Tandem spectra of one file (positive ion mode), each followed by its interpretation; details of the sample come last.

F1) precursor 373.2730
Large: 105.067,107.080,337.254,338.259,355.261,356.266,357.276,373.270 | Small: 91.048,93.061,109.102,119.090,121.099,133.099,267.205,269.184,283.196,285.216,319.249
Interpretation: Composition C24H37O3+; not identified further. Possibly formed in the source. RT = 20.6 min.
Fragment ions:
373.270: C24H37O3+ (precursor)
355.261: C24H35O2+ (H2O lost)
337.254: C24H33O+ (2 H2O lost)
133.099: C10H13+
109.102: C8H13+

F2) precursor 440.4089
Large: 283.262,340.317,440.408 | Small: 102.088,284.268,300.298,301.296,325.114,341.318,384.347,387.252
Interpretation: C27H54NO3+; most likely C27H53NO3 as [M+H]+. No structure assigned. RT = 21.8 min.
Possible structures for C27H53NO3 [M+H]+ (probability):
CCCCCCCCCCCCCCCC(=O)OCCN1C(C)(C)CC(O)CC1(C)C (in silico): 0.21
not listed: 0.79
Fragment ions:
440.408: C27H54NO3+ (precursor)
384.347: C23H46NO3+ (C4H8 lost)
340.317: C21H42NO2+ (C6H12O lost)
283.262: C18H35O2+ (C9H19NO lost)

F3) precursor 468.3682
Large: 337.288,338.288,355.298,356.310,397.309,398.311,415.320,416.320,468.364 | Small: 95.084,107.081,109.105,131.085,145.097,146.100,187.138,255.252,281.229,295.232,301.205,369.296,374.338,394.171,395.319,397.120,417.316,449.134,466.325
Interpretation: Composition C27H50NO5+; not identified further. RT = 23.3 min.
Fragment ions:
468.364: C27H50NO5+ (precursor)
415.320: C27H43O3+ (2 H2O + NH3 lost)
397.309: C27H41O2+ (H9NO3 lost)
374.338: C25H44NO+ (C2H6O4 lost)
369.296: C22H41O4+ (C5H9NO lost)
356.310: C21H42NO3+ (C6H8O2 lost)
355.298: C25H39O+ (C2H11NO4 lost)
337.288: C25H37+ (C2H13NO5 lost)
131.085: C10H11+
95.084: C7H11+

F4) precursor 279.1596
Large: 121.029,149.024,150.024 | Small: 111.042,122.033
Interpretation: Neutral formula C16H22O4 ([M+H]+); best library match Dibutyl phthalate, SMILES CCCCOC(=O)c1ccccc1C(=O)OCCCC. The spectrum does not separate it from Diisobutyl phthalate (CC(C)COC(=O)c1ccccc1C(=O)OCC(C)C). RT = 24.9 min.
Fragment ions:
149.024: C8H5O3+ (C8H18O lost)
121.029: C7H5O2+ (C9H18O2 lost)
111.042: C6H7O2+ (C10H16O2 lost)

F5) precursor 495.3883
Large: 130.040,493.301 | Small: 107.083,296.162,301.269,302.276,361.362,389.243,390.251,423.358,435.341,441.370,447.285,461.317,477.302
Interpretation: Composition C26H55O8+; not identified further. This ion alone may not settle the call. RT = 27.2 min.
Fragment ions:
301.269: C18H37O3+ (C8H18O5 lost)
107.083: C8H11+

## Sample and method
Species: Bacteria (unidentified marine isolate)
Mass spectrometer: micrOTOF-Q II
Extract: ethyl acetate
Method: C18 reverse phase, ESI positive, micrOTOF-Q II
Insecticidal activity class: C
Medium: A1 liquid medium
Material: bacterial culture extract
Title: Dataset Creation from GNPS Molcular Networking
